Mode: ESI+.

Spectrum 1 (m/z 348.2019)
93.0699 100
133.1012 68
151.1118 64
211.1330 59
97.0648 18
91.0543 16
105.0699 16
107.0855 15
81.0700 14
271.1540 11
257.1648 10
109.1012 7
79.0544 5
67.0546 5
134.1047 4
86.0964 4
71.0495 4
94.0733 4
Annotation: Likely formula C16H26O7 ([M+NH4]+, ion C16H30NO7+). RT 249 s.
Assigned peaks: m/z 67.0546 C5H7+ | m/z 79.0544 C6H7+ | m/z 81.0700 C6H9+ | m/z 91.0543 C7H7+ | m/z 93.0699 C7H9+ | m/z 97.0648 C6H9O+ | m/z 105.0699 C8H9+ | m/z 107.0855 C8H11+ | m/z 109.1012 C8H13+ | m/z 151.1118 C10H15O+ loss of C6H15NO6 | m/z 211.1330 C12H19O3+ loss of C4H11NO4 | m/z 271.1540 C14H23O5+ loss of C2H7NO2

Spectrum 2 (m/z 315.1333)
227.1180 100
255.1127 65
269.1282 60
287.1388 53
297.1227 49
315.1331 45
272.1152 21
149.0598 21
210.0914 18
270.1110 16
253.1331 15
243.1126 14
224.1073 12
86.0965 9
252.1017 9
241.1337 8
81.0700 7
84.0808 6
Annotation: Likely formula C17H18N2O4 ([M+H]+, ion C17H19N2O4+). Class: Tetrapyrroles and derivatives. RT 252 s.
Assigned peaks: m/z 81.0700 C6H9+ | m/z 84.0808 C5H10N+ | m/z 86.0965 C5H12N+ | m/z 149.0598 C9H9O2+ loss of C8H10N2O2 | m/z 210.0914 C14H12NO+ loss of C3H7NO3 | m/z 224.1073 C15H14NO+ loss of C2H5NO3 | m/z 227.1180 C14H15N2O+ loss of C3H4O3 | m/z 241.1337 C15H17N2O+ loss of C2H2O3 | m/z 243.1126 C14H15N2O2+ loss of C3H4O2 | m/z 252.1017 C16H14NO2+ loss of CH5NO2 | m/z 253.1331 C16H17N2O+ loss of CH2O3 | m/z 255.1127 C15H15N2O2+ loss of C2H4O2 | m/z 269.1282 C16H17N2O2+ loss of CH2O2 | m/z 272.1152 C15H16N2O3+• | m/z 287.1388 C16H19N2O3+ loss of CO | m/z 297.1227 C17H17N2O3+ loss of H2O | m/z 315.1331 precursor
Structure candidates for C17H18N2O4 [M+H]+, most likely first: 18% C=CC1=C(C)C(=O)NC1=Cc1[nH]c(C=O)c(CCC(=O)O)c1C | 9% C=CC1=C(C)C(=Cc2[nH]c(C=O)c(CCC(=O)O)c2C)NC1=O | 73% none of these

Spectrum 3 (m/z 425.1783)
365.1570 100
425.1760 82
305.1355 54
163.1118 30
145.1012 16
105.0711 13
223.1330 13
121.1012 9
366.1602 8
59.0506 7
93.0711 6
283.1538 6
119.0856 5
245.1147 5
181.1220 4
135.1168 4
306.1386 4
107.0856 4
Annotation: Likely formula C19H30O9 ([M+Na]+, ion C19H30NaO9+). RT 256 s.
Assigned peaks: m/z 119.0856 C9H11+ | m/z 135.1168 C10H15+ | m/z 145.1012 C11H13+ | m/z 163.1118 C11H15O+ | m/z 181.1220 C11H17O2+ | m/z 223.1330 C13H19O3+ | m/z 245.1147 C13H18NaO3+ loss of C6H12O6 | m/z 283.1538 C15H23O5+ loss of C4H7NaO4 | m/z 305.1355 C15H22NaO5+ loss of C4H8O4 | m/z 365.1570 C17H26NaO7+ loss of C2H4O2 | m/z 425.1760 precursor
Structure candidates for C19H30O9 [M+Na]+, most likely first: 7% CCC(OC(C)=O)C(C)C1OC(OC(C)=O)(C(=O)OC)CC(OC(C)=O)C1C | 5% CC(=O)OCC(OC(C)=O)C(OC(C)=O)C1OC(C)(C)CC(OC(C)=O)C1C | 4% CCC(OC(C)=O)C(OC(C)=O)C1OC(C)(C(=O)OC)CC(OC(C)=O)C1C | 4% CCC(OC(C)=O)C(OC(C)=O)C1OC(OC(C)=O)(C(=O)OC)CC(C)C1C | 80% none of these

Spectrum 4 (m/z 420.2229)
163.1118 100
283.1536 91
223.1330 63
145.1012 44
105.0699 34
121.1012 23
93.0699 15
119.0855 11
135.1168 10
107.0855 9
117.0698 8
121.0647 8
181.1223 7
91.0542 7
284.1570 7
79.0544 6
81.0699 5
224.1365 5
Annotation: Likely formula C19H30O9 ([M+NH4]+, ion C19H34NO9+). RT 256 s.
Assigned peaks: m/z 79.0544 C6H7+ | m/z 81.0699 C6H9+ | m/z 91.0542 C7H7+ | m/z 93.0699 C7H9+ | m/z 105.0699 C8H9+ | m/z 107.0855 C8H11+ | m/z 117.0698 C9H9+ | m/z 119.0855 C9H11+ | m/z 121.0647 C8H9O+ | m/z 135.1168 C10H15+ | m/z 145.1012 C11H13+ | m/z 163.1118 C11H15O+ | m/z 181.1223 C11H17O2+ | m/z 223.1330 C13H19O3+ loss of C6H15NO6 | m/z 283.1536 C15H23O5+ loss of C4H11NO4
Structure candidates for C19H30O9 [M+NH4]+, most likely first: 7% CC(=O)OCC(OC(C)=O)C(OC(C)=O)C1OC(C)(C)CC(OC(C)=O)C1C | 3% CCC(OC(C)=O)C(C)C1OC(OC(C)=O)(C(=O)OC)CC(OC(C)=O)C1C | 90% none of these

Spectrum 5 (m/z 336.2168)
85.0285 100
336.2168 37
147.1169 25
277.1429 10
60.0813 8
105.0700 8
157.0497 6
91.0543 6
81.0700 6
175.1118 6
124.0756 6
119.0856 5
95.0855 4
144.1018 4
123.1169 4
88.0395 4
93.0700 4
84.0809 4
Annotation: Ion formula C19H30NO4+; adduct and structure open. Class: Fatty Acyls. RT 253 s.
Assigned peaks: m/z 60.0813 C3H10N+ | m/z 81.0700 C6H9+ | m/z 85.0285 C4H5O2+ | m/z 88.0395 C3H6NO2+ | m/z 91.0543 C7H7+ | m/z 95.0855 C7H11+ | m/z 105.0700 C8H9+ | m/z 119.0856 C9H11+ | m/z 123.1169 C9H15+ | m/z 124.0756 C7H10NO+ | m/z 144.1018 C7H14NO2+ loss of C12H16O2 | m/z 147.1169 C11H15+ loss of C8H15NO4 | m/z 157.0497 C7H9O4+ loss of C12H21N | m/z 175.1118 C12H15O+ loss of C7H15NO3 | m/z 277.1429 C16H21O4+ loss of C3H9N | m/z 336.2168 precursor

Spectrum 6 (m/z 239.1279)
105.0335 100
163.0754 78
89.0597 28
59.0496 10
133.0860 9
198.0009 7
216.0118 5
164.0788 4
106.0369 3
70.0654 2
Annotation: Likely formula C13H18O4 ([M+H]+, ion C13H19O4+). RT 252 s.
Assigned peaks: m/z 59.0496 C3H7O+ loss of C10H12O3 | m/z 89.0597 C4H9O2+ loss of C9H10O2 | m/z 105.0335 C7H5O+ loss of C6H14O3 | m/z 163.0754 C10H11O2+ loss of C3H8O2
Structure candidates for C13H18O4 [M+H]+, most likely first: 14% 2-[2-(2-methoxyethoxy)ethoxy]-1-phenylethanone, COCCOCCOCC(=O)c1ccccc1 | 9% 1-(2-hydroxypropoxy)propan-2-yl benzoate, CC(O)COCC(C)OC(=O)c1ccccc1 | 77% none of these

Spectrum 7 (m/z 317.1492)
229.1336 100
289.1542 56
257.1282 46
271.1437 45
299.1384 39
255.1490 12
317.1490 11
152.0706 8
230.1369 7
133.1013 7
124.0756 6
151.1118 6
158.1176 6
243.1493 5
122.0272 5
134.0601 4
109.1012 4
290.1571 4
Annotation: Likely formula C17H20N2O4 ([M+H]+, ion C17H21N2O4+). Class: Tetrapyrroles and derivatives. RT 255 s.
Assigned peaks: m/z 109.1012 C8H13+ | m/z 124.0756 C7H10NO+ loss of C10H11NO3 | m/z 134.0601 C8H8NO+ loss of C9H13NO3 | m/z 151.1118 C10H15O+ loss of C7H6N2O3 | m/z 152.0706 C8H10NO2+ loss of C9H11NO2 | m/z 158.1176 C8H16NO2+ loss of C9H5NO2 | m/z 229.1336 C14H17N2O+ loss of C3H4O3 | m/z 243.1493 C15H19N2O+ loss of C2H2O3 | m/z 255.1490 C16H19N2O+ loss of CH2O3 | m/z 257.1282 C15H17N2O2+ loss of C2H4O2 | m/z 271.1437 C16H19N2O2+ loss of CH2O2 | m/z 289.1542 C16H21N2O3+ loss of CO | m/z 299.1384 C17H19N2O3+ loss of H2O | m/z 317.1490 precursor
Structure candidates for C17H20N2O4 [M+H]+, most likely first: 11% CCC1=C(C)C(=O)NC1=Cc1[nH]c(C=O)c(CCC(=O)O)c1C (in silico) | 5% CCC1=C(C)C(=Cc2[nH]c(C=O)c(CCC(=O)O)c2C)NC1=O (in silico) | 84% none of these

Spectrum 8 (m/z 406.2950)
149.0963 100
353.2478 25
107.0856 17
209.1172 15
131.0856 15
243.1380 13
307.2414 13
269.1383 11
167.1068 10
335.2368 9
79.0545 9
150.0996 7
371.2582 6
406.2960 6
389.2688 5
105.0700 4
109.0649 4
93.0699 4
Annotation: Likely formula C24H36O4 ([M+NH4]+, ion C24H40NO4+). RT 253 s.
Assigned peaks: m/z 79.0545 C6H7+ | m/z 105.0700 C8H9+ | m/z 107.0856 C8H11+ | m/z 131.0856 C10H11+ | m/z 149.0963 C10H13O+ | m/z 167.1068 C10H15O2+ | m/z 209.1172 C12H17O3+ loss of C12H23NO | m/z 307.2414 C23H31+ loss of CH9NO4 | m/z 335.2368 C24H31O+ loss of H9NO3 | m/z 353.2478 C24H33O2+ loss of 2 H2O + NH3 | m/z 371.2582 C24H35O3+ loss of H2O + NH3 | m/z 389.2688 C24H37O4+ loss of NH3 | m/z 406.2960 precursor
Structure candidates for C24H36O4 [M+NH4]+, most likely first: 15% 9(11),(5beta)-Cholenic acid-3alpha-ol-12-one, CC(CCC(=O)O)C1CCC2C3CCC4CC(O)CCC4(C)C3=CC(=O)C12C | 85% none of these

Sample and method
Source: Homo sapiens
Acquired on: Q Exactive
Study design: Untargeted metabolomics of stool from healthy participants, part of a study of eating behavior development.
Clinical group: healthy
Method: C18 RP-UHPLC, Q Exactive, positive mode
Material: stool
Extract: ethanol-water (9:1)
Project: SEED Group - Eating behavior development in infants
